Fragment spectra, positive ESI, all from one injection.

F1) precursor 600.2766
600.2766   999 (precursor)
136.0760   763 (C8H10NO+)
112.0872   186 (C5H10N3+)
256.1406   185
115.0868   182 (C5H11N2O+)
100.0395   165 (C4H6NO2+)
171.0766   128 (C7H11N2O3+)
437.2153   118
86.0602   111 (C4H8NO+)
274.1510   104 (C10H20N5O4+)
140.0821   99 (C6H10N3O+)
86.0967   77 (C5H12N+)
228.1472   55
239.1146   53 (C10H15N4O3+)
270.1456   52
127.0869   50 (C6H11N2O+)
345.1453   49
275.1501   48
Call: Ion C28H38N7O8+, likely [M+H]+ of C28H37N7O8; structure open. Eluted at 108 s.
Candidates for C28H37N7O8 [M+H]+, with the chance of each: CC(=O)NCC(=O)NC(CCCNC(=N)N)C(=O)NC(Cc1ccc(O)cc1)C(=O)NC(Cc1ccc(O)cc1)C(=O)O (in silico) 0.17; none of these 0.83

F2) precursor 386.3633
386.3635   999 (precursor)
162.1127   586 (C7H16NO3+)
86.0966   117 (C5H12N+)
130.0864   12
Call: Composition C23H48NO3+; not identified further. Eluted at 390 s.

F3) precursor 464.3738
411.3255   999 (C28H43O2+ (loss of 2 H2O + NH3))
429.3374   320 (C28H45O3+ (loss of H2O + NH3))
203.1061   295 (C13H15O2+)
393.3152   207 (C28H41O+ (loss of H9NO3))
383.3322   206 (C27H43O+ (loss of CH7NO3))
365.3217   195 (C27H41+ (loss of CH9NO4))
401.3401   185 (C27H45O2+ (loss of CH5NO2))
95.0858   92 (C7H11+)
145.1016   62 (C11H13+)
81.0701   61 (C6H9+)
97.1011   53 (C7H13+)
257.1534   50
123.1168   49 (C9H15+)
159.1168   47 (C12H15+)
285.1862   47
353.3195   44 (C26H41+)
109.1012   42 (C8H13+)
137.1320   42 (C10H17+)
Call: Ion C28H50NO4+, likely [M+NH4]+ of C28H46O4; structure open. Likely class: Steroids and steroid derivatives. Eluted at 396 s.
Candidates for C28H46O4 [M+NH4]+, with the chance of each: CC(C)CCCC(C)C1CCC2C3C4OC(C)C5(CCC(O)CC5(O)C4=O)C3CCC12C 0.10; CC(C)CCCC(C)C1CCC2C3=C(CCC21C)C1(C)CCC(O)CC1(CCO)C(=O)O3 0.05; CC(C)CCCC(C)C1CCC2C3C(O)C=C4CC(O)CC(C(=O)O)C4(C)C3CCC12C 0.04; CC(C)CCCC(C)C1CCC2C3C(CCC12C)C1(C)C(=CC3(O)O)CCCC1C(=O)O 0.03; CC(C)CCCC(C)C1CCC2C3CC(=O)C4(O)CC(OC=O)CCC4(C)C3CCC12C 0.03; none of these 0.75

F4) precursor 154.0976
154.0978   999 (precursor)
95.0605   748 (C5H7N2+ (loss of C2H5NO))
112.0871   242 (C5H10N3+ (loss of C2H2O))
136.0872   240 (C7H10N3+ (loss of H2O))
136.0759   180
131.0192   165
126.0551   98
137.0711   75 (C7H9N2O+ (loss of NH3))
108.0809   75
126.1028   67
84.0811   65
109.0763   63 (C6H9N2+ (loss of CH3NO))
97.0762   47
149.0298   45
137.1072   44
144.0508   43
111.0919   39
83.0606   37 (C4H7N2+ (loss of C3H5NO))
Call: Formula C7H11N3O, ion [M+H]+. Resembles N-Acetylhistamine (CC(=O)NCCc1c[nH]cn1) but not peak for peak; possibly an isomer. Compound class: Organic acids and derivatives / Carboxylic acids and derivatives. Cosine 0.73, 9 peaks. Eluted at 23 s.

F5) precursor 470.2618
101.0712   999 (C4H9N2O+)
183.1132   777 (C9H15N2O2+)
339.1671   667 (C15H23N4O5+)
84.0446   629 (C4H6NO+)
86.0966   456 (C5H12N+)
242.1503   450 (C11H20N3O3+)
243.1343   417 (C11H19N2O4+)
211.1083   363 (C10H15N2O3+)
197.1285   279 (C10H17N2O2+)
132.1020   163 (C6H14NO2+)
183.1490   136 (C10H19N2O+)
260.1603   115 (C11H22N3O4+)
120.0809   108 (C8H10N+)
129.0661   100 (C5H9N2O2+)
311.1720   75 (C14H23N4O4+)
268.1661   66 (C13H22N3O3+)
226.0648   66
228.1350   59 (C10H18N3O3+)
Call: Ion C21H36N5O7+, likely [M+H]+ of C21H35N5O7; structure open. Likely class: Polypeptides. Eluted at 140 s.

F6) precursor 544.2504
544.2501   999 (precursor)
136.0759   460 (C8H10NO+)
527.2255   313 (C25H31N6O7+ (loss of NH3))
501.2465   307 (C24H33N6O6+ (loss of HNCO))
364.1619   257 (C16H22N5O5+)
301.1297   201
200.1147   186 (C7H14N5O2+)
115.0868   179 (C5H11N2O+)
183.0883   174 (C7H11N4O2+)
112.0870   169 (C5H10N3+)
86.0603   166 (C4H8NO+)
275.1503   153
338.1826   131 (C15H24N5O4+)
140.0818   121 (C6H10N3O+)
189.0874   120 (C7H13N2O4+)
381.1889   105 (C16H25N6O5+)
259.1081   98 (C14H15N2O3+)
321.1560   91 (C15H21N4O4+)
Call: Ion C25H34N7O7+, likely [M+H]+ of C25H33N7O7; structure open. Likely class: Polypeptides. Eluted at 100 s.
Candidates for C25H33N7O7 [M+H]+, with the chance of each: N=C(N)NCCCC(NC(N)=O)C(=O)NC(Cc1ccc(O)cc1)C(=O)NC(Cc1ccc(O)cc1)C(=O)O (in silico) 0.15; none of these 0.85

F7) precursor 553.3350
244.1295   999 (C10H18N3O4+)
147.0766   255 (C5H11N2O3+)
553.3372   224 (precursor)
211.1442   176 (C11H19N2O2+)
183.1496   129 (C10H19N2O+)
86.0966   114 (C5H12N+)
86.0603   90 (C4H8NO+)
169.1339   88 (C9H17N2O+)
227.1029   83 (C10H15N2O4+)
127.0868   72 (C6H11N2O+)
155.0815   65 (C7H11N2O2+)
197.1285   63 (C10H17N2O2+)
115.0868   55 (C5H11N2O+)
130.0502   52 (C5H8NO3+)
171.0767   47 (C7H11N2O3+)
343.1978   45 (C15H27N4O5+)
310.2130   40
143.0822   38
Call: Ion C26H45N6O7+, likely [M+H]+ of C26H44N6O7; structure open. Eluted at 113 s.
Candidates for C26H44N6O7 [M+H]+, with the chance of each: CC(C)CC(N)C(=O)N1CCCC1C(=O)NC(C(=O)N1CCCC1C(=O)NC(CCC(N)=O)C(=O)O)C(C)C 0.54; none of these 0.46

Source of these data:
Source: Homo sapiens
Instrument: Q Exactive
Run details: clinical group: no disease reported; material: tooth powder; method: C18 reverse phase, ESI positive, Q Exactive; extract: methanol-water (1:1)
Study: phase2 1000 teeth
